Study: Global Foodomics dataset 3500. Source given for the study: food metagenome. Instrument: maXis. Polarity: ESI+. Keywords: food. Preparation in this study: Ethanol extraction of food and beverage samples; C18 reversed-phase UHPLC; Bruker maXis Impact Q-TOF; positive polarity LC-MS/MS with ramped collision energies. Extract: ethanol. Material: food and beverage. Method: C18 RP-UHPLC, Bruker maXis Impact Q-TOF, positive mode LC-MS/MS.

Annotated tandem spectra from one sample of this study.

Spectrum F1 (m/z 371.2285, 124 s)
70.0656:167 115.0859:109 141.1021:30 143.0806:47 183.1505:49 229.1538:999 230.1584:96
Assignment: Main product ions: 229.1538 C11H21N2O3+, 70.0656 C4H8N+. C17H31N4O5+; most likely C17H30N4O5 as [M+H]+. No structure assigned. Estimated probability 0.97.
Ranked candidates for C17H30N4O5 [M+H]+: CCC(C)C(NC(=O)C1CCCN1C(=O)C(C)NC(=O)C(C)N)C(=O)O (0.13); CC(C)CC(NC(=O)C1CCCN1C(=O)C(C)NC(=O)C(C)N)C(=O)O (0.04); other (0.83)

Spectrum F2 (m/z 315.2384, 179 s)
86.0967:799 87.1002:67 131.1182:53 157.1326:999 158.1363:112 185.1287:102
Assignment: C15H31N4O3+; most likely C15H30N4O3 as [M+H]+. No structure assigned. Estimated probability 0.93.

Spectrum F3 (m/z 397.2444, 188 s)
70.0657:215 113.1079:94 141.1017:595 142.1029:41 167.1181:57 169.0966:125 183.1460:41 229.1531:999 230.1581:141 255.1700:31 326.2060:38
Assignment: C19H33N4O5+; most likely C19H32N4O5 as [M+H]+. No structure assigned. Estimated probability 0.95.
Ranked candidates for C19H32N4O5 [M+H]+: CCC(C)C(NC(=O)C1CCCN1C(=O)C(C)NC(=O)C1CCCN1)C(=O)O (in silico) (0.09); CC(C)CC(NC(=O)C1CCCN1C(=O)C(C)NC(=O)C1CCCN1)C(=O)O (in silico) (0.03); other (0.88)

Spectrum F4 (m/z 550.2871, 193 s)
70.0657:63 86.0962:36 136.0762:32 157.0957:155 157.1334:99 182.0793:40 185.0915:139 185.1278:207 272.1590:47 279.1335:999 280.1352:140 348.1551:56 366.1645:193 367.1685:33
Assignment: Fragment formulas: 366.1645 C17H24N3O6+, 279.1335 C14H19N2O4+, 185.1278 C9H17N2O2+, 185.0915 C8H13N2O3+, 157.1334 C8H17N2O+, 70.0657 C4H8N+. C26H40N5O8+; most likely C26H39N5O8 as [M+H]+. No structure assigned. Estimated probability 0.96.
Ranked candidates for C26H39N5O8 [M+H]+: CC(C)CC(N)C(=O)NC(C)C(=O)NC(CO)C(=O)N1CCCC1C(=O)NC(Cc1ccc(O)cc1)C(=O)O (in silico) (0.07); CCC(C)C(N)C(=O)NC(C)C(=O)NC(CO)C(=O)N1CCCC1C(=O)NC(Cc1ccc(O)cc1)C(=O)O (in silico) (0.04); other (0.89)

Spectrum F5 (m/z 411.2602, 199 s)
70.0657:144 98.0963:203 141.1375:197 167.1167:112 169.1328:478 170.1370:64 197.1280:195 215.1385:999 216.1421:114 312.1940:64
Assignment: C20H35N4O5+; most likely C20H34N4O5 as [M+H]+. No structure assigned. Estimated probability 0.96.
Ranked candidates for C20H34N4O5 [M+H]+: CC(C)C(NC(=O)C1CCCN1C(=O)C(NC(=O)C1CCCN1)C(C)C)C(=O)O (in silico) (0.17); CC(C)C(NC(=O)C1CCCN1)C(=O)OC(=O)C(NC(=O)C1CCCN1)C(C)C (0.04); other (0.79)

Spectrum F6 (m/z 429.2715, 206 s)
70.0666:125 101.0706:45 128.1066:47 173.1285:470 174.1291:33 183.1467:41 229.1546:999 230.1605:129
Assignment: C20H37N4O6+; most likely C20H36N4O6 as [M+H]+. No structure assigned. Estimated probability 0.98.
Ranked candidates for C20H36N4O6 [M+H]+: CCC(C)C(NC(=O)C1CCCN1C(=O)C(NC(=O)C(N)C(C)O)C(C)C)C(=O)O (in silico) (0.07); CC(C)CC(NC(=O)C1CCCN1C(=O)C(NC(=O)C(N)C(C)O)C(C)C)C(=O)O (in silico) (0.06); other (0.87)

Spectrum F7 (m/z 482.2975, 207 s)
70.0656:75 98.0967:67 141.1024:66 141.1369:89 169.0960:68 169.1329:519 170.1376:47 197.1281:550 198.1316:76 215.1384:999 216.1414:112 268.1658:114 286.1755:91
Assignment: Fragments: 215.1384 C10H19N2O3+, 197.1281 C10H17N2O2+. C23H40N5O6+; most likely C23H39N5O6 as [M+H]+. No structure assigned. Estimated probability 0.94.
Ranked candidates for C23H39N5O6 [M+H]+: CC(NC(=O)C(NC(=O)C1CCCN1)C(C)C)C(=O)N1CCCC1C(=O)NC(C(=O)O)C(C)C (in silico) (0.07); CC(NC(=O)C1CCCN1C(=O)C(N)C(C)C)C(=O)N1CCCC1C(=O)NC(C(=O)O)C(C)C (in silico) (0.05); other (0.88)

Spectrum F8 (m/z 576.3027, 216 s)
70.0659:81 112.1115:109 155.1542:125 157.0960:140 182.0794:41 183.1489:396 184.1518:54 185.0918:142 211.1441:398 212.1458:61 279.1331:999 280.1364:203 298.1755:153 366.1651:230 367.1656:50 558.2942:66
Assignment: C28H42N5O8+; most likely C28H41N5O8 as [M+H]+. No structure assigned. Estimated probability 0.99.
Ranked candidates for C28H41N5O8 [M+H]+: CC(C)CC(N)C(=O)N1CCCC1C(=O)NC(CO)C(=O)N1CCCC1C(=O)NC(Cc1ccc(O)cc1)C(=O)O (in silico) (0.12); CCC(C)C(N)C(=O)N1CCCC1C(=O)NC(CO)C(=O)N1CCCC1C(=O)NC(Cc1ccc(O)cc1)C(=O)O (in silico) (0.04); CC(C)CC(NC(=O)C1CCCN1C(=O)C(N)CO)C(=O)N1CCCC1C(=O)NC(Cc1ccc(O)cc1)C(=O)O (in silico) (0.03); other (0.81)

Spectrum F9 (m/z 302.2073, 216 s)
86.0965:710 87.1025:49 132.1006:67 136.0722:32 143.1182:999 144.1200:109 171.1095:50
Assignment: Peaks explained: 143.1182 C7H15N2O+, 132.1006 C6H14NO2+, 86.0965 C5H12N+. C14H28N3O4+; most likely C14H27N3O4 as [M+H]+. No structure assigned. Estimated probability 0.99.
Ranked candidates for C14H27N3O4 [M+H]+: Gly-Ile-Ile, CCC(C)C(NC(=O)C(NC(=O)CN)C(C)CC)C(=O)O (0.17); Gly-Leu-Ile, CCC(C)C(NC(=O)C(CC(C)C)NC(=O)CN)C(=O)O (0.05); Gly-Ile-Leu, CCC(C)C(NC(=O)CN)C(=O)NC(CC(C)C)C(=O)O (0.04); other (0.74)

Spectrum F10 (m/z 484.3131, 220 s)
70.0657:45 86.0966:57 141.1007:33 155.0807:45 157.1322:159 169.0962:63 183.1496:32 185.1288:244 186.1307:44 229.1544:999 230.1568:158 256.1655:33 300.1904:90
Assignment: C23H42N5O6+; most likely C23H41N5O6 as [M+H]+. No structure assigned. Likely class: Polypeptides. Estimated probability 0.98.

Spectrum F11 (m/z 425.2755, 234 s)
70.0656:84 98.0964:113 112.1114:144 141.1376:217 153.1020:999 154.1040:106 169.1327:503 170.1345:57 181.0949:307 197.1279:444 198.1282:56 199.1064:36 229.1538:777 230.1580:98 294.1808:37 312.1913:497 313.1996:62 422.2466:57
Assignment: Assigned ions: 229.1538 C11H21N2O3+, 169.1327 C9H17N2O+, 153.1020 C8H13N2O+. C21H37N4O5+; most likely C21H36N4O5 as [M+H]+. No structure assigned. Estimated probability 0.93.

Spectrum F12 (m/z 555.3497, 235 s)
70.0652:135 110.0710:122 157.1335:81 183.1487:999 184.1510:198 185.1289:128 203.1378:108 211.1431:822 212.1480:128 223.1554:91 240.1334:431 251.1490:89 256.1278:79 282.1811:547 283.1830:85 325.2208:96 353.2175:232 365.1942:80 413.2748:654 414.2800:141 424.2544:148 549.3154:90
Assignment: Not annotated.

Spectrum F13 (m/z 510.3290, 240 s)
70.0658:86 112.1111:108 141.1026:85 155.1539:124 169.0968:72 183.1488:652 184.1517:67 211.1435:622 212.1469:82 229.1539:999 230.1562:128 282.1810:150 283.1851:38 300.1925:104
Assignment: C25H44N5O6+; most likely C25H43N5O6 as [M+H]+. No structure assigned. Estimated probability 0.96.

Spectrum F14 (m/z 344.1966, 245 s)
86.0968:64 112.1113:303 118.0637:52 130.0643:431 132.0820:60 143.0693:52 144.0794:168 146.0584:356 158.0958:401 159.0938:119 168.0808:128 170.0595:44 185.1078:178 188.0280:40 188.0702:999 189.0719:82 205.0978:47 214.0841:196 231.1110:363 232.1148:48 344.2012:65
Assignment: Assigned ions: 231.1110 C13H15N2O2+, 214.0841 C13H12NO2+, 188.0702 C11H10NO2+, 158.0958 C11H12N+, 130.0643 C9H8N+, 112.1113 C7H14N+. C19H26N3O3+; most likely C19H25N3O3 as [M+H]+. No structure assigned. Estimated probability 0.97.

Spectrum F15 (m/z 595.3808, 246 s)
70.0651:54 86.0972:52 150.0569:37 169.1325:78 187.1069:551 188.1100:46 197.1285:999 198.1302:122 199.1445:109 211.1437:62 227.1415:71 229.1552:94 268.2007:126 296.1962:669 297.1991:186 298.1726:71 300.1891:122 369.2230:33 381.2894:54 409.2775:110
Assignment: C29H51N6O7+; most likely C29H50N6O7 as [M+H]+. No structure assigned. Estimated probability 0.96.

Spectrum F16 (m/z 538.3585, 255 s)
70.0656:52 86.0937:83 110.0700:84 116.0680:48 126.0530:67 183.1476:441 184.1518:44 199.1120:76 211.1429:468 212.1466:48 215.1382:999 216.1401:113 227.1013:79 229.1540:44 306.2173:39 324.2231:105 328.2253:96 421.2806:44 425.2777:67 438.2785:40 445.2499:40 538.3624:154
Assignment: C27H48N5O6+; most likely C27H47N5O6 as [M+H]+. No structure assigned. Estimated probability 0.95.

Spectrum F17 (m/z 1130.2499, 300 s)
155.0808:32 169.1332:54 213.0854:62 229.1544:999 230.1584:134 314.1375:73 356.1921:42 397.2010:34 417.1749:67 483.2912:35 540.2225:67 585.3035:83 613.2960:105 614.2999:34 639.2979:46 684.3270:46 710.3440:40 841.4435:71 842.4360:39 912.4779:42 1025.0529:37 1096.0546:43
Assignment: No annotation.

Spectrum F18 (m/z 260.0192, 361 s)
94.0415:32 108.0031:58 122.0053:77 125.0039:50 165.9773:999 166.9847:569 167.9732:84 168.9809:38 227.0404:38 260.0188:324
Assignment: Assigned ions: 165.9773 C7H4NS2+, 122.0053 C6H4NS+. C13H10NOS2+; most likely C13H9NOS2 as [M+H]+. No structure assigned. Estimated probability 0.98.
Ranked candidates for C13H9NOS2 [M+H]+: 4-(1,3-benzothiazol-2-ylsulfanyl)phenol, Oc1ccc(Sc2nc3ccccc3s2)cc1 (0.31); 2-(1,3-benzothiazol-2-ylsulfanyl)phenol, Oc1ccccc1Sc1nc2ccccc2s1 (0.05); other (0.64)

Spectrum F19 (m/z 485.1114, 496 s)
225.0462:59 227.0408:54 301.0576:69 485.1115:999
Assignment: Ion formula C23H21F3N2NaO3S+; adduct and structure open. This ion alone may not settle the call. Estimated probability 0.90.
